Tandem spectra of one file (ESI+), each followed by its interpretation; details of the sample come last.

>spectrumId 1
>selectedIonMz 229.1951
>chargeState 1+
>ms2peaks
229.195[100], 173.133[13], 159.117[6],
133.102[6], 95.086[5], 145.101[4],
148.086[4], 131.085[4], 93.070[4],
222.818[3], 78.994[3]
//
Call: The ion is C17H25+. tR 7.9 min.
Annotated peaks: 93.070 C7H9+ | 95.086 C7H11+ | 131.085 C10H11+ (C7H14 lost) | 133.102 C10H13+ (C7H12 lost) | 145.101 C11H13+ (C6H12 lost) | 159.117 C12H15+ (C5H10 lost) | 173.133 C13H17+ (C4H8 lost) | 229.195 precursor

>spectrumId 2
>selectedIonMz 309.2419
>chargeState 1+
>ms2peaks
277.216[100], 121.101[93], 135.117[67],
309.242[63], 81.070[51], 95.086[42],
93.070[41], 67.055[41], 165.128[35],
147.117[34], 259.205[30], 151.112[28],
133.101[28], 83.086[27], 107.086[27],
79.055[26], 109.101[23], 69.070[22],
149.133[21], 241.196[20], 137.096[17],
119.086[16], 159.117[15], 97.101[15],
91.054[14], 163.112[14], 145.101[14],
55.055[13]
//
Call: The ion is C19H33O3+. tR 8.2 min.
Annotated peaks: 55.055 C4H7+ | 67.055 C5H7+ | 69.070 C5H9+ | 79.055 C6H7+ | 81.070 C6H9+ | 83.086 C6H11+ | 91.054 C7H7+ | 93.070 C7H9+ | 95.086 C7H11+ | 97.101 C7H13+ | 107.086 C8H11+ | 109.101 C8H13+ | 119.086 C9H11+ | 121.101 C9H13+ | 133.101 C10H13+ | 135.117 C10H15+ | 137.096 C9H13O+ | 145.101 C11H13+ | 147.117 C11H15+ | 149.133 C11H17+ | 151.112 C10H15O+ | 159.117 C12H15+ | 163.112 C11H15O+ | 165.128 C11H17O+ | 241.196 C18H25+ (CH8O3 lost) | 259.205 C18H27O+ (CH6O2 lost) | 277.216 C18H29O2+ (CH4O lost) | 309.242 precursor

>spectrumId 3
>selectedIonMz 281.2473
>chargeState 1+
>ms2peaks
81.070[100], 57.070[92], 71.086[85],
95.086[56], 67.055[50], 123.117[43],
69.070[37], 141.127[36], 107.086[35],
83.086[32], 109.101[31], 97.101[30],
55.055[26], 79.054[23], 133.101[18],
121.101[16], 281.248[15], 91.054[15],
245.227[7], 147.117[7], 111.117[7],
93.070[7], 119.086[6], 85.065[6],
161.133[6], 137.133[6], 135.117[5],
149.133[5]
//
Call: The ion is C18H33O2+. Class: Fatty Acyls. tR 8.1 min.
Annotated peaks: 55.055 C4H7+ | 57.070 C4H9+ | 67.055 C5H7+ | 69.070 C5H9+ | 71.086 C5H11+ | 79.054 C6H7+ | 81.070 C6H9+ | 83.086 C6H11+ | 85.065 C5H9O+ | 91.054 C7H7+ | 93.070 C7H9+ | 95.086 C7H11+ | 97.101 C7H13+ | 107.086 C8H11+ | 109.101 C8H13+ | 111.117 C8H15+ | 119.086 C9H11+ | 121.101 C9H13+ | 123.117 C9H15+ | 133.101 C10H13+ | 135.117 C10H15+ | 137.133 C10H17+ | 141.127 C9H17O+ | 147.117 C11H15+ | 149.133 C11H17+ | 245.227 C18H29+ (2 H2O lost) | 281.248 precursor

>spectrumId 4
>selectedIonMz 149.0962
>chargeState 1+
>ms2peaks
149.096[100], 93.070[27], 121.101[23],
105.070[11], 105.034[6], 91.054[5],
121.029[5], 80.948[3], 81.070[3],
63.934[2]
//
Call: The ion is C10H13O+. tR 7.8 min.
Annotated peaks: 81.070 C6H9+ (C4H4O lost) | 91.054 C7H7+ (C3H6O lost) | 93.070 C7H9+ (C3H4O lost) | 105.034 C7H5O+ (C3H8 lost) | 105.070 C8H9+ (C2H4O lost) | 121.101 C9H13+ (CO lost) | 149.096 precursor

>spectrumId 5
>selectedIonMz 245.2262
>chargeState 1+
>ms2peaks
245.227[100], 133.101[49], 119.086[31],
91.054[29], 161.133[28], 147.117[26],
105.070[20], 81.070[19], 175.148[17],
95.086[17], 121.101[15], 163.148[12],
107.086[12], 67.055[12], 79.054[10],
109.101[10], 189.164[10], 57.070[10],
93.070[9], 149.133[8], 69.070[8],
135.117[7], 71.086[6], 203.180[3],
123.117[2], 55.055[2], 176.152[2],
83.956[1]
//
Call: The ion is C18H29+. tR 8.2 min.
Annotated peaks: 57.070 C4H9+ | 67.055 C5H7+ | 69.070 C5H9+ | 71.086 C5H11+ | 79.054 C6H7+ | 81.070 C6H9+ | 91.054 C7H7+ | 93.070 C7H9+ | 95.086 C7H11+ | 105.070 C8H9+ | 107.086 C8H11+ | 109.101 C8H13+ | 119.086 C9H11+ | 121.101 C9H13+ | 123.117 C9H15+ | 133.101 C10H13+ | 135.117 C10H15+ | 147.117 C11H15+ (C7H14 lost) | 149.133 C11H17+ (C7H12 lost) | 161.133 C12H17+ (C6H12 lost) | 163.148 C12H19+ (C6H10 lost) | 175.148 C13H19+ (C5H10 lost) | 189.164 C14H21+ (C4H8 lost) | 203.180 C15H23+ (C3H6 lost) | 245.227 precursor

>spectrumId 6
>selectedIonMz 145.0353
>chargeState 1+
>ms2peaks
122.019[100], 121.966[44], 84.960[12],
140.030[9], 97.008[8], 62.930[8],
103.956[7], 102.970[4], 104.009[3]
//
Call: Not annotated. tR 12.2 min.

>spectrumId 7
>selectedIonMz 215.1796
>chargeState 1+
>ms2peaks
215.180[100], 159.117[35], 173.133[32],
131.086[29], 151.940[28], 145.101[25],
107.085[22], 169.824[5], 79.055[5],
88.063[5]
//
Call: The ion is C16H23+. tR 8.0 min.
Annotated peaks: 79.055 C6H7+ | 107.085 C8H11+ | 131.086 C10H11+ (C6H12 lost) | 145.101 C11H13+ (C5H10 lost) | 159.117 C12H15+ (C4H8 lost) | 173.133 C13H17+ (C3H6 lost) | 215.180 precursor

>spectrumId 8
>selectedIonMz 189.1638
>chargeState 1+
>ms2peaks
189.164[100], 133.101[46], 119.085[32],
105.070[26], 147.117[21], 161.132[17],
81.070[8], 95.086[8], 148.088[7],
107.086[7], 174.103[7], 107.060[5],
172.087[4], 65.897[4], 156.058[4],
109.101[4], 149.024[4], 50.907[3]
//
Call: The ion is C14H21+. tR 7.9 min.
Structure candidates for C14H22O [M+H-H2O]+, most likely first: C=C(C)C1CCC2(C)CCC(O)C=C2C1 (0.09) | CC1=CC2(C=CC(C)O2)C(C(C)C)CC1 (0.03) | 7,7-dimethyl-6-methylidenetricyclo[6.2.1.01,5]undecan-3-ol, C=C1C2CC(O)CC23CCC(C3)C1(C)C (0.03) | other (0.85)
Annotated peaks: 81.070 C6H9+ | 95.086 C7H11+ (C7H10 lost) | 105.070 C8H9+ (C6H12 lost) | 107.086 C8H11+ (C6H10 lost) | 109.101 C8H13+ (C6H8 lost) | 119.085 C9H11+ (C5H10 lost) | 133.101 C10H13+ (C4H8 lost) | 147.117 C11H15+ (C3H6 lost) | 161.132 C12H17+ (C2H4 lost) | 189.164 precursor

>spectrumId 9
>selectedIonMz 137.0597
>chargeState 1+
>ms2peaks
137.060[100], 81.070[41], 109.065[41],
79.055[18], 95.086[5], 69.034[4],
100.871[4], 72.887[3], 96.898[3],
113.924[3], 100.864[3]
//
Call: The ion is C8H9O2+. tR 8.2 min.
Annotated peaks: 69.034 C4H5O+ (C4H4O lost) | 79.055 C6H7+ (C2H2O2 lost) | 81.070 C6H9+ (C2O2 lost) | 109.065 C7H9O+ (CO lost) | 137.060 precursor

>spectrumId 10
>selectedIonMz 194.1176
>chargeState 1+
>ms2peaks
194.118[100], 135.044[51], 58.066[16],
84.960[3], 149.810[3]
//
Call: C11H16NO2+; most likely C11H15NO2 as [M+H]+. No structure assigned. tR 12.3 min.
Structure candidates for C11H15NO2 [M+H]+, most likely first: 1,3-Benzodioxolylbutanamine, CCC(N)Cc1ccc2c(c1)OCO2 (0.24) | 3-[[ethyl(methyl)amino]methyl]benzoic acid, CCN(C)Cc1cccc(C(=O)O)c1 (0.05) | CNC(C)Cc1cccc(C(=O)O)c1 (in silico) (0.03) | other (0.68)
Annotated peaks: 58.066 C3H8N+ | 135.044 C8H7O2+ (C3H9N lost) | 194.118 precursor

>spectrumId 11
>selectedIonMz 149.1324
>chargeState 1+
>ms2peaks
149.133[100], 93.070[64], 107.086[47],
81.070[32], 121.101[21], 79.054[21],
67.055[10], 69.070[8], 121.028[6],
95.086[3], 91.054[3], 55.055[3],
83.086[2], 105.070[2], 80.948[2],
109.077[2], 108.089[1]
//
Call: The ion is C11H17+. tR 8.0 min.
Annotated peaks: 55.055 C4H7+ (C7H10 lost) | 67.055 C5H7+ (C6H10 lost) | 69.070 C5H9+ (C6H8 lost) | 79.054 C6H7+ (C5H10 lost) | 81.070 C6H9+ (C5H8 lost) | 91.054 C7H7+ (C4H10 lost) | 93.070 C7H9+ (C4H8 lost) | 95.086 C7H11+ (C4H6 lost) | 107.086 C8H11+ (C3H6 lost) | 121.101 C9H13+ (C2H4 lost) | 149.133 precursor

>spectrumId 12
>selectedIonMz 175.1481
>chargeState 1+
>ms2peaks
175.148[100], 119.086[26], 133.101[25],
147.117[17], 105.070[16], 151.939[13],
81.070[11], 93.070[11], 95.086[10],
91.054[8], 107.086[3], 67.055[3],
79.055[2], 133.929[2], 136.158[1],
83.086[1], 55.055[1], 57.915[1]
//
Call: The ion is C13H19+. tR 7.4 min.
Annotated peaks: 55.055 C4H7+ | 67.055 C5H7+ | 79.055 C6H7+ (C7H12 lost) | 81.070 C6H9+ (C7H10 lost) | 83.086 C6H11+ (C7H8 lost) | 91.054 C7H7+ (C6H12 lost) | 93.070 C7H9+ (C6H10 lost) | 95.086 C7H11+ (C6H8 lost) | 105.070 C8H9+ (C5H10 lost) | 107.086 C8H11+ (C5H8 lost) | 119.086 C9H11+ (C4H8 lost) | 133.101 C10H13+ (C3H6 lost) | 147.117 C11H15+ (C2H4 lost) | 175.148 precursor

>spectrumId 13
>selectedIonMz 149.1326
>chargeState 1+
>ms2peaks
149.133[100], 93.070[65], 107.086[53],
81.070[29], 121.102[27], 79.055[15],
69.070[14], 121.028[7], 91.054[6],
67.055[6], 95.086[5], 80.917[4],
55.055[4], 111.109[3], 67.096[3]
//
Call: The ion is C11H17+. tR 7.5 min.
Annotated peaks: 55.055 C4H7+ (C7H10 lost) | 67.055 C5H7+ (C6H10 lost) | 69.070 C5H9+ (C6H8 lost) | 79.055 C6H7+ (C5H10 lost) | 81.070 C6H9+ (C5H8 lost) | 91.054 C7H7+ (C4H10 lost) | 93.070 C7H9+ (C4H8 lost) | 95.086 C7H11+ (C4H6 lost) | 107.086 C8H11+ (C3H6 lost) | 121.102 C9H13+ (C2H4 lost) | 149.133 precursor

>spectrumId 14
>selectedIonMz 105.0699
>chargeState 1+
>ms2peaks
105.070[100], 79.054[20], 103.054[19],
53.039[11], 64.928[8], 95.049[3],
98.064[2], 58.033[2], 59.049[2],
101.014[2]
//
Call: The ion is C8H9+. tR 7.5 min.
Annotated peaks: 53.039 C4H5+ (C4H4 lost) | 79.054 C6H7+ (C2H2 lost) | 105.070 precursor

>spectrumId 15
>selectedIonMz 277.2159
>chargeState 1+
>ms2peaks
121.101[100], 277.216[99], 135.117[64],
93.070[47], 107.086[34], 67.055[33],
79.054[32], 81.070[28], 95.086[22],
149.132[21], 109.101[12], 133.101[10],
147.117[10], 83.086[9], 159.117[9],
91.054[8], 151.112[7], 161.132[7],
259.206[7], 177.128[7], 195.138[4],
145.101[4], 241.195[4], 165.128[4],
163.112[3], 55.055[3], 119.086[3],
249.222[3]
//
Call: The ion is C18H29O2+. Class: Fatty Acyls. tR 8.1 min.
Annotated peaks: 67.055 C5H7+ | 79.054 C6H7+ | 81.070 C6H9+ | 83.086 C6H11+ | 91.054 C7H7+ | 93.070 C7H9+ | 95.086 C7H11+ | 107.086 C8H11+ | 109.101 C8H13+ | 121.101 C9H13+ | 133.101 C10H13+ | 135.117 C10H15+ | 147.117 C11H15+ | 149.132 C11H17+ | 151.112 C10H15O+ | 159.117 C12H15+ | 161.132 C12H17+ | 177.128 C12H17O+ | 259.206 C18H27O+ (H2O lost) | 277.216 precursor

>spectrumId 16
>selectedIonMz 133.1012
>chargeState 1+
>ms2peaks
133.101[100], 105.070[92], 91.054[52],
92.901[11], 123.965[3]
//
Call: The ion is C10H13+. tR 7.6 min.
Annotated peaks: 91.054 C7H7+ (C3H6 lost) | 105.070 C8H9+ (C2H4 lost) | 133.101 precursor

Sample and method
Organism: Mus musculus
Acquired on: Q Exactive
Preparation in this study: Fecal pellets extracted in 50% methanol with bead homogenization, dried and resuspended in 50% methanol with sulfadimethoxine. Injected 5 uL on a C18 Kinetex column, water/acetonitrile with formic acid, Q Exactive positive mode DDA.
This injection: strain: C57BL/6N; time: day -1; treatment: heat-killed Mycobacterium vaccae immunization (vs vehicle); social defeat: SD; method: C18 reverse phase, positive mode, Q Exactive; setting: normal light:dark cycle; latitude and longitude as deposited: 40.10 N, 107.25 W; material: feces
Dataset: ONR Primary - Stool
